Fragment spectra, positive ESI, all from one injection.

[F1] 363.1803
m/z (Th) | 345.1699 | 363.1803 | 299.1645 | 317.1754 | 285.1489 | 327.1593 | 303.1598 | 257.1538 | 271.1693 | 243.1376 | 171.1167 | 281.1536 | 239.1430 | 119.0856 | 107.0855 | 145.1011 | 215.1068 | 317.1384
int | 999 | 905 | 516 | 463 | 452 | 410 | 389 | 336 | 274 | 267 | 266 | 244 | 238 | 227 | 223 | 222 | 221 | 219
assignment | C20H25O5+ | C20H27O6+ precursor | C19H23O3+ | C19H25O4+ | C18H21O3+ | C20H23O4+ | C18H23O4+ | C17H21O2+ | C18H23O2+ | C16H19O2+ | C13H15+ | C19H21O2+ | C17H19O+ | C9H11+ | C8H11+ | C11H13+ | C14H15O2+ | C18H21O5+
ID: Likely formula C20H26O6 ([M+H]+, ion C20H27O6+). Estimated probability 0.93. It comes off at 6.7 min.

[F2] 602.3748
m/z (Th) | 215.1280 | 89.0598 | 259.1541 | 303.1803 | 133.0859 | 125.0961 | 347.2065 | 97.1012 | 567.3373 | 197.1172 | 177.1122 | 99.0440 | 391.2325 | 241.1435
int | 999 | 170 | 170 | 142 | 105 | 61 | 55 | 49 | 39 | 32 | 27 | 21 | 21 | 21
assignment | C11H19O4+ | C4H9O2+ | C13H23O5+ | C15H27O6+ | C6H13O3+ | C8H13O+ | - | C7H13+ | - | - | - | - | - | -
ID: Likely formula C27H52O13 ([M+NH4]+, ion C27H56NO13+). Estimated probability 0.98. It comes off at 6.8 min.
Ranked candidates for C27H52O13 [M+NH4]+: O=C(O)CCCCCCCC(=O)OCCOCCOCCOCCOCCOCCOCCOCCOCCO (in silico) (0.15); O=C(CCCCCCCC(=O)OCCOCCOCCOCCOCCO)OCCOCCOCCOCCO (in silico) (0.07); other (0.78)

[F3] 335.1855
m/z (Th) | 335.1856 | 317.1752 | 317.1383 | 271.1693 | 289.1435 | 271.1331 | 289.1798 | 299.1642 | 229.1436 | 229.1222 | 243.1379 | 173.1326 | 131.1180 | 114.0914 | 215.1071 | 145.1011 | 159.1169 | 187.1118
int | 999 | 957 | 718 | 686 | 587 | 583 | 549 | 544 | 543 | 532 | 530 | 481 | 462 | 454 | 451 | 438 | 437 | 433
assignment | C19H27O5+ precursor | C19H25O4+ | - | C18H23O2+ | C17H21O4+ | C17H19O3+ | C18H25O3+ | C19H23O3+ | C12H21O4+ | C15H17O2+ | C16H19O2+ | C13H17+ | - | - | C14H15O2+ | C11H13+ | C12H15+ | C13H15O+
ID: Ion formula C19H27O5+; adduct and structure open. Estimated probability 1.00. It comes off at 6.8 min.

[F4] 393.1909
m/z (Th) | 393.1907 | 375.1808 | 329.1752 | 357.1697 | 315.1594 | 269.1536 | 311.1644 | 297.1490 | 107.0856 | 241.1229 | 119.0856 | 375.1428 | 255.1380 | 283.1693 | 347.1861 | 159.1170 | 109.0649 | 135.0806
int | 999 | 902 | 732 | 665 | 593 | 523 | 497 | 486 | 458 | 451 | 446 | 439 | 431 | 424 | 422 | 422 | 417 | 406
assignment | C21H29O7+ precursor | C21H27O6+ | C20H25O4+ | C21H25O5+ | C19H23O4+ | C18H21O2+ | C20H23O3+ | C19H21O3+ | C8H11+ | C16H17O2+ | C9H11+ | - | C17H19O2+ | C19H23O2+ | C20H27O5+ | C12H15+ | C7H9O+ | C9H11O+
ID: Likely formula C21H28O7 ([M+H]+, ion C21H29O7+). Estimated probability 0.88. It comes off at 6.8 min.

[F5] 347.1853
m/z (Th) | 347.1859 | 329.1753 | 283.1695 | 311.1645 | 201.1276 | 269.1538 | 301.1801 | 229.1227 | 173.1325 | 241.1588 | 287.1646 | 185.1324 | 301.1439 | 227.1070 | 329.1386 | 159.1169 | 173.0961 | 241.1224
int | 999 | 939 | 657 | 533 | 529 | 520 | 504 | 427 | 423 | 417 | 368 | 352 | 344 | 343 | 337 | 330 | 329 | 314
assignment | C20H27O5+ precursor | C20H25O4+ | C19H23O2+ | C20H23O3+ | C14H17O+ | C18H21O2+ | C19H25O3+ | C15H17O2+ | C13H17+ | C17H21O+ | C18H23O3+ | C14H17+ | C18H21O4+ | C15H15O2+ | - | C12H15+ | C12H13O+ | C16H17O2+
ID: Ion formula C20H27O5+; adduct and structure open. Estimated probability 1.00. It comes off at 6.8 min.

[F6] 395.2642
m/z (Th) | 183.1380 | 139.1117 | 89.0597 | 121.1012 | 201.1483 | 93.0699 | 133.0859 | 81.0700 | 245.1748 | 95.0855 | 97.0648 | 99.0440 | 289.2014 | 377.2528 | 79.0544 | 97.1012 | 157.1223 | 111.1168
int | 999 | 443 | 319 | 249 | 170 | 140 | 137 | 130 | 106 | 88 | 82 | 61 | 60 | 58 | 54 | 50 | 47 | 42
assignment | C11H19O2+ | C9H15O+ | C4H9O2+ | C9H13+ | C11H21O3+ | C7H9+ | C6H13O3+ | C6H9+ | C13H25O4+ | C7H11+ | C6H9O+ | C5H7O2+ | C15H29O5+ | C19H37O7+ | C6H7+ | C7H13+ | C9H17O2+ | C8H15+
ID: Ion formula C19H39O8+; adduct and structure open. Estimated probability 1.00. It comes off at 6.7 min.

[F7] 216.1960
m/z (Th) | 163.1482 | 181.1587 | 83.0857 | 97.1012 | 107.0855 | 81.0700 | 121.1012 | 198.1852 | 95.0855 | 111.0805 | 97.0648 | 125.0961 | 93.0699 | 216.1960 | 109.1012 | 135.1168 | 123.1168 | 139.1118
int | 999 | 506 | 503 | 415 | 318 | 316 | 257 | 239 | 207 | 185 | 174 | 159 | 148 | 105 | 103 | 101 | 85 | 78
assignment | C12H19+ | C12H21O+ | C6H11+ | C7H13+ | C8H11+ | C6H9+ | C9H13+ | C12H24NO+ | C7H11+ | C7H11O+ | C6H9O+ | - | C7H9+ | C12H26NO2+ precursor | C8H13+ | C10H15+ | C9H15+ | C9H15O+
ID: Ion formula C12H26NO2+; adduct and structure open. Estimated probability 1.00. It comes off at 6.8 min.

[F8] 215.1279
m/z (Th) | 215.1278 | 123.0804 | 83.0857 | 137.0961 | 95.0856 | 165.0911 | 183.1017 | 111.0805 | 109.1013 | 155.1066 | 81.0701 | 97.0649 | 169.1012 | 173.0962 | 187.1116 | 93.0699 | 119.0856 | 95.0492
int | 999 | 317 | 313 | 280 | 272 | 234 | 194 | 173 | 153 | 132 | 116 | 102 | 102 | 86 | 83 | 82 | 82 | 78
assignment | C11H19O4+ precursor | C8H11O+ | C6H11+ | C9H13O+ | C7H11+ | C10H13O2+ | C10H15O3+ | C7H11O+ | C8H13+ | C9H15O2+ | C6H9+ | C6H9O+ | - | - | - | C7H9+ | C9H11+ | C6H7O+
ID: Ion formula C11H19O4+; adduct and structure open. Estimated probability 0.99. It comes off at 6.7 min.

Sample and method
Source given for the study: environmental samples
Mass spectrometer: Q Exactive
Study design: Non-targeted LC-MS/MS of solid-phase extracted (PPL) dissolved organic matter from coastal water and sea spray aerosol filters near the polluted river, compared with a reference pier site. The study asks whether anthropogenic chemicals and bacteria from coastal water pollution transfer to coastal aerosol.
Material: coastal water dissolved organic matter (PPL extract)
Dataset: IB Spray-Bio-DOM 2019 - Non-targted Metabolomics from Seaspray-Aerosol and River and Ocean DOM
